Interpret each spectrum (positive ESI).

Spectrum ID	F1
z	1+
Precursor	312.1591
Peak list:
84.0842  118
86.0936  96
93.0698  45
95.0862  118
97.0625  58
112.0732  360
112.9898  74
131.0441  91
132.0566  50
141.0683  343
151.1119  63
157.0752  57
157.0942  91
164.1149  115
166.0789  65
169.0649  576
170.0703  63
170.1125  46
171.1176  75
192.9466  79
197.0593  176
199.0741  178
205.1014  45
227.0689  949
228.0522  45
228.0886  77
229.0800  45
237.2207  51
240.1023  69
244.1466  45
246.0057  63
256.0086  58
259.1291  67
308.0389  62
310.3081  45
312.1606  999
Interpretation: Composition C19H22NO3+; not identified further. Likely class: Benzodioxoles. Confidence 0.98. Retention time: 6.5 min.
Peaks: 93.0698: C7H9+; 95.0862: C7H11+; 151.1119: C10H15O+; 169.0649: C12H9O+; 197.0593: C13H9O2+; 199.0741: C13H11O2+; 205.1014: C16H13+; 227.0689: C14H11O3+; 240.1023: C15H14NO2+; 312.1606: precursor

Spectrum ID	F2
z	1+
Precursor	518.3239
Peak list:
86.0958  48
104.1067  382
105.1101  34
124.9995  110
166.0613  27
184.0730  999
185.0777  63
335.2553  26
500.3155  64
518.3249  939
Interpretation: lysophosphatidylcholine; LPC 18:3; C26H48NO7P; [M+H]+. Retention time: 6.6 min.
Peaks: 86.0958: C5H12N+; 104.1067: C5H14NO+; 124.9995: C2H6O4P+; 184.0730: C5H15NO4P+; 518.3249: precursor

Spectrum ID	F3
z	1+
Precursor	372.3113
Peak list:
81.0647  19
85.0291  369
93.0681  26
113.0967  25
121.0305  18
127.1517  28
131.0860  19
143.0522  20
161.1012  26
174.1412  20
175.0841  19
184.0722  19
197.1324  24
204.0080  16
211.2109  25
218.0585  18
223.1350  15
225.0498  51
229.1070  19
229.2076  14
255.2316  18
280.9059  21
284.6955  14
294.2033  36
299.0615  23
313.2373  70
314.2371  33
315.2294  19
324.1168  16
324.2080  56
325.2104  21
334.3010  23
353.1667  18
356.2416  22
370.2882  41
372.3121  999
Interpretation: Composition C21H42NO4+; not identified further. Likely class: Fatty Acyls. Confidence 0.99. Retention time: 6.7 min.
Peaks: 85.0291: C4H5O2+; 113.0967: C7H13O+; 131.0860: C10H11+; 197.1324: C15H17+; 255.2316: C16H31O2+; 313.2373: C18H33O4+; 372.3121: precursor

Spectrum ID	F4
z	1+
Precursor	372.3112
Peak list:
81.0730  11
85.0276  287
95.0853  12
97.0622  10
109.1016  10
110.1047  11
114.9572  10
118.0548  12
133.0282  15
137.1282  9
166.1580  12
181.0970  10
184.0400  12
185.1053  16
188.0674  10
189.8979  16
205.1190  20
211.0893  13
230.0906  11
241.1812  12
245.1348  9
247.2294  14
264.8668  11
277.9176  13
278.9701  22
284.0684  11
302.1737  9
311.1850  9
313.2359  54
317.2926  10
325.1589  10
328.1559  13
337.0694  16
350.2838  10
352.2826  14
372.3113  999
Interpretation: Composition C21H42NO4+; not identified further. Likely class: Fatty Acyls. Confidence 0.98. Retention time: 6.8 min.
Peaks: 85.0276: C4H5O2+; 95.0853: C7H11+; 166.1580: C11H20N+; 313.2359: C18H33O4+; 372.3113: precursor

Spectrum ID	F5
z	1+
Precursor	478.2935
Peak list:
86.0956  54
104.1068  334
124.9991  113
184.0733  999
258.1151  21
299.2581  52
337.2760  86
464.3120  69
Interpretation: Composition C23H45NO7P+; not identified further. Likely class: Glycerophospholipids. Confidence 1.00. Retention time: 6.8 min.
Peaks: 86.0956: C5H12N+; 104.1068: C5H14NO+; 124.9991: C2H6O4P+; 184.0733: C5H15NO4P+; 299.2581: C18H35O3+

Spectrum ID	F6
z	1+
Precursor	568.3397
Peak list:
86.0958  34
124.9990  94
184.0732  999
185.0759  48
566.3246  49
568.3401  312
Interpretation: Composition C30H51NO7P+; not identified further. Likely class: Glycerophospholipids. Confidence 0.99. Retention time: 6.9 min.
Peaks: 124.9990: C2H6O4P+; 184.0732: C5H15NO4P+; 568.3401: precursor

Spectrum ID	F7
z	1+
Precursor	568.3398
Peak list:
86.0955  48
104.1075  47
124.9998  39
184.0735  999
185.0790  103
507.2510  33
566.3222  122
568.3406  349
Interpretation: lysophosphatidylcholine; LPC 22:6; C30H50NO7P; [M+H]+. Retention time: 7.0 min.
Peaks: 86.0955: C5H12N+; 104.1075: C5H14NO+; 184.0735: C5H15NO4P+; 568.3406: precursor

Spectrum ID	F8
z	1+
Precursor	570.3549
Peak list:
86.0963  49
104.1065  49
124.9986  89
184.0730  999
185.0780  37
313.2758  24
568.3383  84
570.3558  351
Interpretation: [M+H]+ of LPC 22:5, C30H52NO7P (rule-based lipid annotation). Retention time: 7.1 min.
Peaks: 86.0963: C5H12N+; 104.1065: C5H14NO+; 124.9986: C2H6O4P+; 184.0730: C5H15NO4P+; 570.3558: precursor

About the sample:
Organism or sample type: Homo sapiens
Instrument: maXis 4G
Preparation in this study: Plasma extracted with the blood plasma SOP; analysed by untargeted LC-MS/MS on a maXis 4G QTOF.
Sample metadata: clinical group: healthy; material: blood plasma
Data set: Nobel twin study blood plasma
Keywords: blood, serum, twins, NAFLD, Cirrhosis
Repository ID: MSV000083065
